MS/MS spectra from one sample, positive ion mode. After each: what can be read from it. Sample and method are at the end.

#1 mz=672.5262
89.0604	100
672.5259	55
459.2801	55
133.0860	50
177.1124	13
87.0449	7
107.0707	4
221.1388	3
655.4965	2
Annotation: Ion C34H74NO11+, likely [M+NH4]+ of C34H70O11; structure open. Likely class: Organooxygen compounds. (p = 0.93). Retention time: 6.1 min.
Fragment ions: 87.0449 C4H7O2+; 89.0604 C4H9O2+; 133.0860 C6H13O3+; 177.1124 C8H17O4+; 459.2801 C20H43O11+; 672.5259 precursor
Structure candidates for C34H70O11 [M+NH4]+, most likely first: CCCCCCCCCCCCCCOCCOCCOCCOCCOCCOCCOCCOCCOCCOCCO (0.28); CCCCCCCCCCCCC(C)OCCOCCOCCOCCOCCOCCOCCOCCOCCOCCO (in silico) (0.05); not listed (0.67)

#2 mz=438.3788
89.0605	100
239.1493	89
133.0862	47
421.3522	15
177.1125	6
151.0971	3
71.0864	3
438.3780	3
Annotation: Ion C23H52NO6+, likely [M+NH4]+ of C23H48O6; structure open. Likely class: Organooxygen compounds. (p = 0.96). Retention time: 5.9 min.
Fragment ions: 239.1493 C10H23O6+; 421.3522 C23H49O6+ loss of NH3; 438.3780 precursor
Structure candidates for C23H48O6 [M+NH4]+, most likely first: 2-[2-[2-[2-(2-tridecoxyethoxy)ethoxy]ethoxy]ethoxy]ethanol, CCCCCCCCCCCCCOCCOCCOCCOCCOCCO (0.30); not listed (0.70)

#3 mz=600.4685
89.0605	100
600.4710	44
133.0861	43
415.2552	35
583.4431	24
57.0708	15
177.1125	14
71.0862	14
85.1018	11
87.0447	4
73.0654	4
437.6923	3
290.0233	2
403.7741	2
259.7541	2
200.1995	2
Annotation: Level 3: C30H62O10 | [M+NH4]+ | Polidocanol or isomer | O(CCCCCCCCCCCC)CCOCCOCCOCCOCCOCCOCCOCCOCCO Branching and double-bond position are not determined by this spectrum. Compound class: Organooxygen compounds. Retention time: 5.5 min.
Fragment ions: 57.0708 C4H9+; 71.0862 C5H11+; 73.0654 C4H9O+; 85.1018 C6H13+; 89.0605 C4H9O2+; 133.0861 C6H13O3+; 177.1125 C8H17O4+; 600.4710 precursor

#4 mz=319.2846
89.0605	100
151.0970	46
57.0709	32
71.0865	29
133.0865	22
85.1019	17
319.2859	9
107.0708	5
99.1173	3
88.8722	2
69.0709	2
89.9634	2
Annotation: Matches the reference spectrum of Triethylene Glycol Monododecyl Ether. Formula C18H38O4, ion [M+H]+, structure CCCCCCCCCCCCOCCOCCOCCO. The spectrum does not place double bonds or branches. Retention time: 5.5 min.
Fragment ions: 57.0709 C4H9+; 71.0865 C5H11+; 85.1019 C6H13+; 99.1173 C7H15+; 107.0708 C4H11O3+; 151.0970 C6H15O4+; 319.2859 precursor

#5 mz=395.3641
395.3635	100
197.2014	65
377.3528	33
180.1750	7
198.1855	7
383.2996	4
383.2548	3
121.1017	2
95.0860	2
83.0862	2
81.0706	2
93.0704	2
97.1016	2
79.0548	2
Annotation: Ion formula probably C24H47N2O2+. (p = 0.78). Retention time: 4.0 min.
Fragment ions: 180.1750 C12H22N+; 197.2014 C12H25N2+; 198.1855 C12H24NO+; 377.3528 C24H45N2O+ loss of H2O; 395.3635 precursor

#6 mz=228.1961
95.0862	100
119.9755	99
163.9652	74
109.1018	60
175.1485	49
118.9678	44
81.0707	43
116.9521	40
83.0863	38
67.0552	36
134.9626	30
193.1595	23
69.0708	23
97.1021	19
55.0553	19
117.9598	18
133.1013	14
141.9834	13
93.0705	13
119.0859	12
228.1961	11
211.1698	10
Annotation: Ion formula C13H26NO2+; adduct and structure open. (p = 0.99). Retention time: 5.6 min.
Fragment ions: 55.0553 C4H7+; 67.0552 C5H7+; 69.0708 C5H9+; 81.0707 C6H9+; 83.0863 C6H11+; 93.0705 C7H9+; 95.0862 C7H11+; 97.1021 C7H13+; 109.1018 C8H13+; 119.0859 C9H11+; 133.1013 C10H13+ loss of C3H13NO2; 175.1485 C13H19+ loss of 2 H2O + NH3; 193.1595 C13H21O+ loss of H2O + NH3; 211.1698 C13H23O2+ loss of NH3; 228.1961 precursor

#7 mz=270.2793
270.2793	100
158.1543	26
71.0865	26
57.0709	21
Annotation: Ion C17H36NO+, likely [M+H]+ of C17H35NO; structure open. (p = 0.97). Retention time: 6.0 min.
Fragment ions: 57.0709 C4H9+; 71.0865 C5H11+; 158.1543 C9H20NO+; 270.2793 precursor
Structure candidates for C17H35NO [M+H]+, most likely first: N,N-bis(2-ethylhexyl)formamide, CCCCC(CC)CN(C=O)CC(CC)CCCC (0.28); N,N-dioctylformamide, CCCCCCCCN(C=O)CCCCCCCC (0.06); N-octylnonanamide, CCCCCCCCNC(=O)CCCCCCCC (0.04); not listed (0.62)

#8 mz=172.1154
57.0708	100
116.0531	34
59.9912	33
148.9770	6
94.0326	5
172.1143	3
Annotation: Ion formula C9H18NS+; adduct and structure open. (p = 1.00). Retention time: 5.8 min.
Fragment ions: 57.0708 C4H9+; 59.9912 CH2NS+; 116.0531 C5H10NS+ loss of C4H8; 172.1143 precursor

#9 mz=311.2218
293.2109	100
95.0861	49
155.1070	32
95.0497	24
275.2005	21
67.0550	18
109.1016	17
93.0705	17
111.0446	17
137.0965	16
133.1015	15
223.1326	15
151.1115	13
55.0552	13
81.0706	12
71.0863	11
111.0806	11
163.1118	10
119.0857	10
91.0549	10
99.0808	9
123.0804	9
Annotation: Ion formula C18H31O4+; adduct and structure open. (p = 1.00). Retention time: 3.7 min.
Fragment ions: 55.0552 C4H7+; 67.0550 C5H7+; 71.0863 C5H11+; 81.0706 C6H9+; 91.0549 C7H7+; 93.0705 C7H9+; 95.0497 C6H7O+; 95.0861 C7H11+; 99.0808 C6H11O+; 109.1016 C8H13+; 111.0446 C6H7O2+; 111.0806 C7H11O+; 119.0857 C9H11+; 123.0804 C8H11O+; 133.1015 C10H13+; 137.0965 C9H13O+; 151.1115 C10H15O+; 155.1070 C9H15O2+; 163.1118 C11H15O+; 223.1326 C13H19O3+ loss of C5H12O; 275.2005 C18H27O2+ loss of 2 H2O; 293.2109 C18H29O3+ loss of H2O

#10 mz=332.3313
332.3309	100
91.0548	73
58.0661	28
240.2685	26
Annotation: Benzyl-dimethyl-tetradecylammonium, CCCCCCCCCCCCCC[N+](C)(C)Cc1ccccc1 or a close isomer (C23H42N, [M]+). Likely class: Benzene and substituted derivatives. (p = 0.97). Retention time: 4.7 min.
Fragment ions: 58.0661 C3H8N+; 91.0548 C7H7+; 240.2685 C16H34N+ loss of C7H8; 332.3309 precursor
Structure candidates for C23H42N [M]+, most likely first: Benzyl-dimethyl-tetradecylammonium, CCCCCCCCCCCCCC[N+](C)(C)Cc1ccccc1 (0.97); not listed (0.03)

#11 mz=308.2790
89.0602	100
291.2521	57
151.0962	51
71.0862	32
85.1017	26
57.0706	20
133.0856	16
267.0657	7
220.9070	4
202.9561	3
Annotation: Ion C16H38NO4+, likely [M+NH4]+ of C16H34O4; structure open. Likely class: Organooxygen compounds. (p = 0.96). Retention time: 4.7 min.
Fragment ions: 57.0706 C4H9+; 71.0862 C5H11+; 85.1017 C6H13+; 151.0962 C6H15O4+
Structure candidates for C16H34O4 [M+NH4]+, most likely first: 2-[2-(2-decoxyethoxy)ethoxy]ethanol, CCCCCCCCCCOCCOCCOCCO (0.49); 2-[2-[2-(8-methylnonoxy)ethoxy]ethoxy]ethanol, CC(C)CCCCCCCOCCOCCOCCO (0.14); 2-[2-[2-(3-methylnonoxy)ethoxy]ethoxy]ethanol, CCCCCCC(C)CCOCCOCCOCCO (0.06); 2-[2-[2-(7-methylnonoxy)ethoxy]ethoxy]ethanol, CCC(C)CCCCCCOCCOCCOCCO (0.04); not listed (0.27)

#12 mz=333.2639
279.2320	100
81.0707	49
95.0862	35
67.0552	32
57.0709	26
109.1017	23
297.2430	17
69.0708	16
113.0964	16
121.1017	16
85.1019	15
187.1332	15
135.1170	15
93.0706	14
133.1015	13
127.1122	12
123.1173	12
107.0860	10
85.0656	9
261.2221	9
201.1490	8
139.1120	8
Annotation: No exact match. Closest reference: FA 18:1;O2 ([M+H]+ 315.2530), shifted by +18.0106 (+H2O). That gives C18H37O5+. The scaffold is a hypothesis. Retention time: 3.5 min.
Fragment ions: 57.0709 C4H9+; 67.0552 C5H7+; 69.0708 C5H9+; 81.0707 C6H9+; 85.0656 C5H9O+; 85.1019 C6H13+; 93.0706 C7H9+; 95.0862 C7H11+; 107.0860 C8H11+; 109.1017 C8H13+; 113.0964 C7H13O+; 121.1017 C9H13+; 123.1173 C9H15+; 127.1122 C8H15O+; 133.1015 C10H13+; 135.1170 C10H15+; 139.1120 C9H15O+; 187.1332 C10H19O3+; 261.2221 C18H29O+ loss of H8O4; 279.2320 C18H31O2+ loss of 3 H2O; 297.2430 C18H33O3+ loss of 2 H2O

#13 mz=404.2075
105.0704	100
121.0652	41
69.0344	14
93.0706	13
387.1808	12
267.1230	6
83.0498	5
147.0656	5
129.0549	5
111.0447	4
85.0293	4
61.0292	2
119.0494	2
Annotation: Ion C22H30NO6+, likely [M+NH4]+ of C22H26O6; structure open. (p = 0.97). Retention time: 3.5 min.
Fragment ions: 69.0344 C4H5O+; 83.0498 C5H7O+; 85.0293 C4H5O2+; 93.0706 C7H9+; 105.0704 C8H9+; 111.0447 C6H7O2+; 121.0652 C8H9O+; 129.0549 C6H9O3+; 147.0656 C6H11O4+; 267.1230 C14H19O5+; 387.1808 C22H27O6+ loss of NH3
Structure candidates for C22H26O6 [M+NH4]+, most likely first: Cc1ccc(C2OC3COC(c4ccc(C)cc4)OC3C(C(O)CO)O2)cc1 (0.47); Cc1ccc(C2OCC(C(O)C(O)C3COC(c4ccc(C)cc4)O3)O2)cc1 (0.09); Cc1ccccc1C1OC2COC(c3ccccc3C)OC2C(C(O)CO)O1 (0.04); Cc1ccc(C2OCC(C3OC(c4ccc(C)cc4)OC3C(O)CO)O2)cc1 (0.03); not listed (0.37)

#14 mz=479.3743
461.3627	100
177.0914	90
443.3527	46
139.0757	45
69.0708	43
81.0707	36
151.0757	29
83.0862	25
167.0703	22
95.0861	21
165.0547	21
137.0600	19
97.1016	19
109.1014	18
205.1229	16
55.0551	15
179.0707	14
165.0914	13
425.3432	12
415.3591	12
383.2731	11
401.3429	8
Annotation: Ion formula C29H51O5+; adduct and structure open. Likely class: Prenol lipids. (p = 0.98). Retention time: 6.1 min.
Fragment ions: 55.0551 C4H7+; 69.0708 C5H9+; 81.0707 C6H9+; 83.0862 C6H11+; 95.0861 C7H11+; 97.1016 C7H13+; 109.1014 C8H13+; 137.0600 C8H9O2+; 139.0757 C8H11O2+; 151.0757 C9H11O2+; 165.0547 C9H9O3+; 165.0914 C10H13O2+; 167.0703 C9H11O3+; 177.0914 C11H13O2+; 179.0707 C10H11O3+; 205.1229 C13H17O2+; 401.3429 C27H45O2+ loss of C2H6O3; 415.3591 C28H47O2+ loss of CH2O2 + H2O; 425.3432 C29H45O2+ loss of 3 H2O; 443.3527 C29H47O3+ loss of 2 H2O; 461.3627 C29H49O4+ loss of H2O

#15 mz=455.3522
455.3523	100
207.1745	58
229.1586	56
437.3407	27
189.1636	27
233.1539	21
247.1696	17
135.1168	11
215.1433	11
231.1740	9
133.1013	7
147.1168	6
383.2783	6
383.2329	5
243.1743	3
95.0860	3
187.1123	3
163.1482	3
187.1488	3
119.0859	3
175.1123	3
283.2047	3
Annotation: Ion formula C30H47O3+; adduct and structure open. Likely class: Prenol lipids. (p = 1.00). Retention time: 5.6 min.
Fragment ions: 95.0860 C7H11+; 119.0859 C9H11+; 133.1013 C10H13+; 135.1168 C10H15+; 147.1168 C11H15+; 163.1482 C12H19+; 175.1123 C12H15O+; 187.1123 C13H15O+; 187.1488 C14H19+; 189.1636 C14H21+; 207.1745 C14H23O+; 215.1433 C15H19O+; 229.1586 C16H21O+; 231.1740 C16H23O+; 233.1539 C15H21O2+; 243.1743 C17H23O+; 247.1696 C16H23O2+; 437.3407 C30H45O2+ loss of H2O; 455.3523 precursor

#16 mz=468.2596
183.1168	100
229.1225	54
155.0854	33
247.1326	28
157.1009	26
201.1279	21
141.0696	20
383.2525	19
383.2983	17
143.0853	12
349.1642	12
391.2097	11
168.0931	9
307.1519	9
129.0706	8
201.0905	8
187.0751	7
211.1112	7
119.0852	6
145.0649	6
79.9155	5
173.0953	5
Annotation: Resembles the [M+NH4]+ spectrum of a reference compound (C=C1C(=O)OC2CC(COC(=O)C(C)C)=C(C(C)CCCOC(C)=O)C(OC(C)=O)C12, m/z 454.2435); the precursor differs by +CH2. So [M+NH4]+ of C24H34O8. The formula is firmer than the structure. Retention time: 4.3 min.
Fragment ions: 119.0852 C9H11+; 129.0706 C10H9+; 141.0696 C11H9+; 143.0853 C11H11+; 145.0649 C10H9O+; 155.0854 C12H11+; 157.1009 C12H13+; 183.1168 C14H15+; 187.0751 C12H11O2+; 201.1279 C14H17O+; 229.1225 C15H17O2+; 247.1326 C15H19O3+

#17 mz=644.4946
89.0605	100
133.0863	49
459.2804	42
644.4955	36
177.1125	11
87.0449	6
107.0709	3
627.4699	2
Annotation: Ion C32H70NO11+, likely [M+NH4]+ of C32H66O11; structure open. Likely class: Organooxygen compounds. (p = 0.90). Retention time: 5.4 min.
Fragment ions: 87.0449 C4H7O2+; 89.0605 C4H9O2+; 133.0863 C6H13O3+; 177.1125 C8H17O4+; 459.2804 C20H43O11+; 644.4955 precursor
Structure candidates for C32H66O11 [M+NH4]+, most likely first: CCCCCCCCCCCCOCCOCCOCCOCCOCCOCCOCCOCCOCCOCCO (0.37); CC(C)CC(C)CC(CC(C)C)OCCOCCOCCOCCOCCOCCOCCOCCOCCOCCO (0.06); CCCCCCCCCCC(C)OCCOCCOCCOCCOCCOCCOCCOCCOCCOCCO (in silico) (0.04); not listed (0.53)

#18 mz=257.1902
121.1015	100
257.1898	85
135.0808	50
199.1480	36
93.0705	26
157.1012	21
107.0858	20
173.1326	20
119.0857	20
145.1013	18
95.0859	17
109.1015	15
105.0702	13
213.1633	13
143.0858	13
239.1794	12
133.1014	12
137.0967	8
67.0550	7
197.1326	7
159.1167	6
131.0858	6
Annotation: Ion formula C18H25O+; adduct and structure open. Likely class: Prenol lipids. (p = 1.00). Retention time: 3.6 min.
Fragment ions: 67.0550 C5H7+; 93.0705 C7H9+; 95.0859 C7H11+; 105.0702 C8H9+; 107.0858 C8H11+; 109.1015 C8H13+; 119.0857 C9H11+; 121.1015 C9H13+; 131.0858 C10H11+; 133.1014 C10H13+; 135.0808 C9H11O+; 137.0967 C9H13O+; 143.0858 C11H11+; 145.1013 C11H13+; 157.1012 C12H13+; 159.1167 C12H15+ loss of C6H10O; 173.1326 C13H17+ loss of C5H8O; 197.1326 C15H17+ loss of C3H8O; 199.1480 C15H19+ loss of C3H6O; 239.1794 C18H23+ loss of H2O; 257.1898 precursor

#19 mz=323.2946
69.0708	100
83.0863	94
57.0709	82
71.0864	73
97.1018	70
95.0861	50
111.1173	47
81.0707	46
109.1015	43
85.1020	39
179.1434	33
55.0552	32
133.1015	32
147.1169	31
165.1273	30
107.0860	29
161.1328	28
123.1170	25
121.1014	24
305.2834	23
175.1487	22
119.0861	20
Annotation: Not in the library, but it fragments like FA 18:2 offset by +42.0470 = +C3H6. Ion C21H39O2+, neutral C21H38O2. Reads as C3H6 more (longer chain). Treat the relationship as a lead only. Retention time: 5.3 min.
Fragment ions: 57.0709 C4H9+; 69.0708 C5H9+; 71.0864 C5H11+; 81.0707 C6H9+; 83.0863 C6H11+; 85.1020 C6H13+; 95.0861 C7H11+; 97.1018 C7H13+; 107.0860 C8H11+; 109.1015 C8H13+; 111.1173 C8H15+; 119.0861 C9H11+; 121.1014 C9H13+; 123.1170 C9H15+; 133.1015 C10H13+; 147.1169 C11H15+; 161.1328 C12H17+; 165.1273 C11H17O+; 175.1487 C13H19+; 179.1434 C12H19O+; 305.2834 C21H37O+ loss of H2O

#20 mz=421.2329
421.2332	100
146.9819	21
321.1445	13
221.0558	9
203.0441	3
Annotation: Ion C18H39NaO7P+, likely [M+Na]+ of C18H39O7P; structure open. Likely class: Organic phosphoric acids and derivatives. (p = 1.00). Retention time: 4.9 min.
Fragment ions: 146.9819 C2H5NaO4P+; 203.0441 C6H13NaO4P+; 221.0558 C6H15NaO5P+; 321.1445 C12H27NaO6P+; 421.2332 precursor
Structure candidates for C18H39O7P [M+Na]+, most likely first: Tri(butoxyethyl)phosphate, CCCCOCCOP(=O)(OCCOCCCC)OCCOCCCC (0.17); not listed (0.83)

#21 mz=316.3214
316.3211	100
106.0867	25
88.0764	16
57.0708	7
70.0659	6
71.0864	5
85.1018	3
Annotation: Ion formula C19H42NO2+; adduct and structure open. (p = 1.00). Retention time: 4.1 min.
Fragment ions: 57.0708 C4H9+; 71.0864 C5H11+; 85.1018 C6H13+; 316.3211 precursor

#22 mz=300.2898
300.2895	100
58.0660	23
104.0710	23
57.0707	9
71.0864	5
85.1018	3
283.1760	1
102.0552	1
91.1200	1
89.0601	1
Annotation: Ion formula C18H38NO2+; adduct and structure open. (p = 1.00). Retention time: 4.3 min.
Fragment ions: 57.0707 C4H9+; 58.0660 C3H8N+; 71.0864 C5H11+; 85.1018 C6H13+; 104.0710 C4H10NO2+; 300.2895 precursor
Structure candidates, most likely first: laurcetium, CCCCCCCCCCCC[N+](C)(C)CC(=O)OCC as [M]+ (0.06); carboxymethyl-dimethyl-tetradecylazanium, CCCCCCCCCCCCCC[N+](C)(C)CC(=O)O as [M+H]+ (0.04); not listed (0.90)

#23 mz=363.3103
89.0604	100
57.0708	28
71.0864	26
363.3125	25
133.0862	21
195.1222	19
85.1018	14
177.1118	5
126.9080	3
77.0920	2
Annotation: [M+H]+ of C20H42O5. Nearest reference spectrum 3,6,9,12-Tetraoxatetracosan-1-ol, CCCCCCCCCCCCOCCOCCOCCOCCO; the fit is partial, so an isomer is as likely. Chain isomers are possible. Retention time: 5.5 min.
Fragment ions: 57.0708 C4H9+; 71.0864 C5H11+; 85.1018 C6H13+; 363.3125 precursor

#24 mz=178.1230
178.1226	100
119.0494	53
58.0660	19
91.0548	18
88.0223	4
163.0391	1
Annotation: Ion formula C11H16NO+; adduct and structure open. Likely class: Benzene and substituted derivatives. (p = 1.00). Retention time: 5.2 min.
Fragment ions: 58.0660 C3H8N+; 91.0548 C7H7+ loss of C4H9NO; 119.0494 C8H7O+ loss of C3H9N; 178.1226 precursor
Structure candidates for C11H16NO [M]+, most likely first: (3-formylphenyl)methyl-trimethylazanium, C[N+](C)(C)Cc1cccc(C=O)c1 (0.34); (2-formylphenyl)methyl-trimethylazanium, C[N+](C)(C)Cc1ccccc1C=O (0.27); trimethyl(phenacyl)azanium, C[N+](C)(C)CC(=O)c1ccccc1 (0.16); (4-formylphenyl)methyl-trimethylazanium, C[N+](C)(C)Cc1ccc(C=O)cc1 (0.04); not listed (0.19)

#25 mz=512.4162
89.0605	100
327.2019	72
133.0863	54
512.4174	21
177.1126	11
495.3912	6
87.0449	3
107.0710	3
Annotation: Ion C26H58NO8+, likely [M+NH4]+ of C26H54O8; structure open. Likely class: Organooxygen compounds. (p = 0.96). Retention time: 5.4 min.
Fragment ions: 89.0605 C4H9O2+; 133.0863 C6H13O3+; 177.1126 C8H17O4+; 327.2019 C14H31O8+; 495.3912 C26H55O8+ loss of NH3; 512.4174 precursor
Structure candidates for C26H54O8 [M+NH4]+, most likely first: Dodecylheptaglycol, CCCCCCCCCCCCOCCOCCOCCOCCOCCOCCOCCO (0.30); CCCCCCCCCCC(C)OCCOCCOCCOCCOCCOCCOCCO (in silico) (0.05); not listed (0.65)

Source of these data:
Organism: Antidesma acidum
MS platform: Q Exactive
Method: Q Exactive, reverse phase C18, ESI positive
Material: leaves
Extract: ethyl acetate (100%)
Study: sdiv ecometabolomics toydataset
